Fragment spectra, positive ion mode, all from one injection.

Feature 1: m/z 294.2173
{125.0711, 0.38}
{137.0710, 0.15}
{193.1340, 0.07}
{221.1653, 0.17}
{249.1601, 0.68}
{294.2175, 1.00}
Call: The ion is best explained as C16H28N3O2+. It comes off at 14.0 min.
Peak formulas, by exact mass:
294.2175 precursor
249.1601 C14H21N2O2+ loss of C2H7N
221.1653 C13H21N2O+ loss of C3H7NO
193.1340 C11H17N2O+ loss of C5H11NO
137.0710 C7H9N2O+ loss of C9H19NO
125.0711 C6H9N2O+ loss of C10H19NO

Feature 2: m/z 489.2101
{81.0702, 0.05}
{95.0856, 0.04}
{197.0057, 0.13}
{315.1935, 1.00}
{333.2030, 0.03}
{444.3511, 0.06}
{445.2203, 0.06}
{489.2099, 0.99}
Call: Likely formula C24H34O9 ([M+Na]+, ion C24H34NaO9+). (p = 0.96). It comes off at 12.7 min.
Peak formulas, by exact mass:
489.2099 precursor
445.2203 C23H34NaO7+ loss of CO2
315.1935 C18H28NaO3+ loss of C6H6O6
197.0057 C6H6NaO6+
95.0856 C7H11+
81.0702 C6H9+

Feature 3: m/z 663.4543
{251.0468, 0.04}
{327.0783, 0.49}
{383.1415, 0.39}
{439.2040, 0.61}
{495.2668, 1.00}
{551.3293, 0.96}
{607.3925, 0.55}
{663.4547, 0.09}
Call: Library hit: Tris(2,4-di-tert-butylphenyl)phosphate; C42H63O4P; [M+H]+; CC(C)(C)c1ccc(OP(=O)(Oc2ccc(C(C)(C)C)cc2C(C)(C)C)Oc2ccc(C(C)(C)C)cc2C(C)(C)C)c(C(C)(C)C)c1. It comes off at 14.5 min.
Peak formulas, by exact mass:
663.4547 precursor
607.3925 C38H56O4P+ loss of C4H8
551.3293 C34H48O4P+ loss of C8H16
495.2668 C30H40O4P+ loss of C12H24
439.2040 C26H32O4P+
383.1415 C22H24O4P+
327.0783 C18H16O4P+

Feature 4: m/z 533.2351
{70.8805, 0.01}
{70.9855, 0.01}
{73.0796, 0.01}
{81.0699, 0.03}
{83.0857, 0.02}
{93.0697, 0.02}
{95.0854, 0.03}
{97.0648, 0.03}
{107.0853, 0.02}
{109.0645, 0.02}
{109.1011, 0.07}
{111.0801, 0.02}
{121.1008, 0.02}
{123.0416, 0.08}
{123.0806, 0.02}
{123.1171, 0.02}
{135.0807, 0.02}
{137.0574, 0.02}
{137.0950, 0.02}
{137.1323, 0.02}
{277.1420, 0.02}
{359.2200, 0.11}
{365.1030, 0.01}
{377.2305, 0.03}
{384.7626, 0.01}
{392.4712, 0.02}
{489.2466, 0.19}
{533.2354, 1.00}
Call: Likely formula C26H38O10 ([M+Na]+, ion C26H38NaO10+). (p = 0.93). It comes off at 13.6 min.
Peak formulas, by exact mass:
533.2354 precursor
489.2466 C25H38NaO8+ loss of CO2
377.2305 C20H34NaO5+ loss of C6H4O5
359.2200 C20H32NaO4+ loss of C6H6O6
277.1420 C14H22NaO4+
137.1323 C10H17+
137.0950 C7H14NaO+
137.0574 C6H10NaO2+
135.0807 C9H11O+
123.1171 C9H15+
123.0806 C8H11O+
123.0416 C5H8NaO2+
121.1008 C9H13+
111.0801 C7H11O+
109.1011 C8H13+
109.0645 C7H9O+
107.0853 C8H11+
97.0648 C6H9O+
95.0854 C7H11+
93.0697 C7H9+
83.0857 C6H11+
81.0699 C6H9+

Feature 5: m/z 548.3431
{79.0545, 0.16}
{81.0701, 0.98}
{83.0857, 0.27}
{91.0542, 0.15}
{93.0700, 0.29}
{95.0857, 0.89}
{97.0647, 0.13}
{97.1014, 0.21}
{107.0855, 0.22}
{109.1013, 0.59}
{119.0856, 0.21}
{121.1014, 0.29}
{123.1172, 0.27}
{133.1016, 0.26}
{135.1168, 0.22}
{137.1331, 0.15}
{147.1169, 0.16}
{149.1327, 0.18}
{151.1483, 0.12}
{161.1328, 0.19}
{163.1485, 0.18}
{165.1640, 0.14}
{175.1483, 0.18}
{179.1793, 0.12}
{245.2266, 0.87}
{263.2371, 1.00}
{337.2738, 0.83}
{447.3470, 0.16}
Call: Likely formula C27H46O10 ([M+NH4]+, ion C27H50NO10+). Likely class: Fatty Acyls. (p = 0.92). It comes off at 13.0 min.
Peak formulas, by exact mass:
337.2738 C21H37O3+
263.2371 C18H31O+
245.2266 C18H29+
179.1793 C13H23+
175.1483 C13H19+
165.1640 C12H21+
163.1485 C12H19+
161.1328 C12H17+
151.1483 C11H19+
149.1327 C11H17+
147.1169 C11H15+
137.1331 C10H17+
135.1168 C10H15+
133.1016 C10H13+
123.1172 C9H15+
121.1014 C9H13+
119.0856 C9H11+
109.1013 C8H13+
107.0855 C8H11+
97.1014 C7H13+
97.0647 C6H9O+
95.0857 C7H11+
93.0700 C7H9+
91.0542 C7H7+
83.0857 C6H11+
81.0701 C6H9+
79.0545 C6H7+

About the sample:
MS platform: Q Exactive
Method: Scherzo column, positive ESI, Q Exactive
Run type: blank
Study: Tomato Endophyte Positive Mode
Tags: Tomato, Endophyte
